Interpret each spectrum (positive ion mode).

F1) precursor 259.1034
strong (>30%): 110.0346 [C4H4N3O+ loss of C5H11NO4] 127.0615 [C4H7N4O+ from *n1cnc(C(N)=O)c1N] 128.0452 [C4H6N3O2+ loss of C5H9NO3]
medium (5-30%): 55.0291 [C2H3N2+] 70.0650 201.0880
weak (<5%): 55.0183 [C3H3O+] 57.0337 [C3H5O+] 69.0335 [C4H5O+ loss of C5H10N4O4] 71.0129 [C3H3O2+ loss of C6H12N4O3] 82.0399 [C3H4N3+ loss of C6H11NO5] 84.0444 85.0286 [C4H5O2+ loss of C5H10N4O3] 97.0285 [C5H5O2+ loss of C4H10N4O3] 103.0209 113.0704 114.0553 115.0870 133.0495 [C5H9O4+ from *C1OC(CO)C(O)C1O] 156.0482 159.0758 214.0904
Result: [M+H]+, C9H14N4O5, NC(=O)c1ncn(C2OC(CO)C(O)C2O)c1N, Acadesine [level 2]. (Nucleosides, nucleotides, and analogues / Imidazole ribonucleosides and ribonucleotides). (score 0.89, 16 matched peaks). Observed at 9.7 min.

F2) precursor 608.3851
strong (>30%): 89.0596 [C4H9O2+] 133.0857 [C6H13O3+]
medium (5-30%): 87.0442 [C4H7O2+] 177.1116 [C8H17O4+]
weak (<5%): 73.0644 [C4H9O+] 107.0709 130.0868 131.0704 218.1066 221.1379 [C10H21O5+] 264.7849 447.4997 469.4761
Result: Level 3: C26H54O14 | [M+NH4]+ | HO-PEG13-OH or isomer | OCCOCCOCCOCCOCCOCCOCCOCCOCCOCCOCCOCCOCCO. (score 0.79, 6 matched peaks). Observed at 4.2 min.

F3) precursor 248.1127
strong (>30%): 85.0286 [C4H5O2+ loss of C6H13NO4] 160.1333 [C8H18NO2+ loss of C2O4] 162.1119 [C7H16NO3+ loss of C3H2O3] 170.0927 229.1531 248.1129 [C10H18NO6+ precursor]
medium (5-30%): 58.0655 [C3H8N+ loss of C7H10O6] 60.0811 [C3H10N+ loss of C7H8O6] 84.0811 [C5H10N+ loss of C5H8O6] 127.0501 143.0813 144.1013 [C7H14NO2+ loss of C3H4O4] 171.0965 204.1223 [C9H18NO4+ loss of CO2] 212.0958 229.1195 230.1570
weak (<5%): 57.0338 [C3H5O+ loss of C7H13NO5] 59.0731 74.0965 [C4H12N+ loss of C6H6O6] 103.0389 [C4H7O3+ loss of C6H11NO3] 163.1170
Result: Level 3: CAR 3:1;O2 | C10H17NO6 | [M+H]+. The places of the oxygens and of any double bond are not determined. Observed at 11.0 min.

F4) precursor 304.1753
strong (>30%): 57.0339 [C3H5O+] 101.0599 [C5H9O2+] 304.1732 [C14H26NO6+ precursor]
medium (5-30%): 55.0545 [C4H7+] 60.0811 [C3H10N+] 69.0701 [C5H9+] 83.0493 [C5H7O+] 85.0287 [C4H5O2+] 111.1166 [C8H15+ loss of C6H11NO6] 125.0602 [C7H9O2+ loss of C7H17NO4] 143.0701 [C7H11O3+ loss of C7H15NO3] 245.1002
weak (<5%): 53.0026 58.0655 [C3H8N+] 84.0810 [C5H10N+] 97.0648 [C6H9O+] 129.0780 144.1017 [C7H14NO2+ loss of C7H12O4] 145.0493 161.0812 199.1687 [C12H23O2+ loss of C2H3NO4] 227.0912 [C11H15O5+ loss of C3H11NO]
Result: Level 3: CAR 7:1;O2 | C14H25NO6 | [M+H]+. Observed at 9.4 min.

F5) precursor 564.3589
strong (>30%): 89.0597 [C4H9O2+] 133.0859 [C6H13O3+]
medium (5-30%): 87.0442 [C4H7O2+] 107.0698 177.1115 [C8H17O4+]
weak (<5%): 130.0868 131.0704 [C6H11O3+] 175.0967 [C8H15O4+] 221.1379 [C10H21O5+] 547.3314 [C24H51O13+ loss of NH3]
Result: Tentative: dodecaethylene glycol (C24H50O13, [M+NH4]+), OCCOCCOCCOCCOCCOCCOCCOCCOCCOCCOCCOCCO, or a close isomer. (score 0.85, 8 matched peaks). Observed at 4.2 min.

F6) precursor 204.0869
strong (>30%): 84.0445 [C4H6NO+ loss of C4H8O4] 96.0444 [C5H6NO+ loss of C3H8O4] 98.0601 [C5H8NO+ loss of C3H6O4] 126.0554 [C6H8NO2+ loss of C2H6O3] 138.0555 [C7H8NO2+ loss of CH6O3] 144.0652 [C6H10NO3+ loss of C2H4O2]
medium (5-30%): 56.0498 [C3H6N+ loss of C5H8O5] 60.0449 [C2H6NO+ loss of C6H8O4] 68.0497 [C4H6N+ loss of C4H8O5] 69.0336 [C4H5O+ loss of C4H9NO4] 70.0650 [C4H8N+ loss of C4H6O5] 74.0239 80.0492 [C5H6N+ loss of C3H8O5] 81.0337 [C5H5O+ loss of C3H9NO4] 88.0395 97.0285 [C5H5O2+ loss of C3H9NO3] 101.0233 116.0712 [C5H10NO2+ loss of C3H4O3] 158.1174 162.0764 168.0657 [C8H10NO3+ loss of 2 H2O] 186.0762 [C8H12NO4+ loss of H2O]
Result: Neutral formula C8H15NO6 ([M+H-H2O]+); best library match N-Acetyl-D-Mannosamine, SMILES CC(=O)NC(C=O)C(O)C(O)C(O)CO. Compound class: Organic oxygen compounds > Organooxygen compounds. Observed at 7.2 min.

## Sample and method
Source: Homo sapiens
Acquired on: Q Exactive
Preparation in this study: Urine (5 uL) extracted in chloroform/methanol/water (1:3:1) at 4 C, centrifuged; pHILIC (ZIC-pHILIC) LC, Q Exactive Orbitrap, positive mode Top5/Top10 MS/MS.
Smoking: NonSmoker
Extract: chloroform/methanol/water (1:3:1)
Method: pHILIC, Q Exactive, positive mode MS/MS
Clinical group: resistant hypertension patients
Material: urine
Title: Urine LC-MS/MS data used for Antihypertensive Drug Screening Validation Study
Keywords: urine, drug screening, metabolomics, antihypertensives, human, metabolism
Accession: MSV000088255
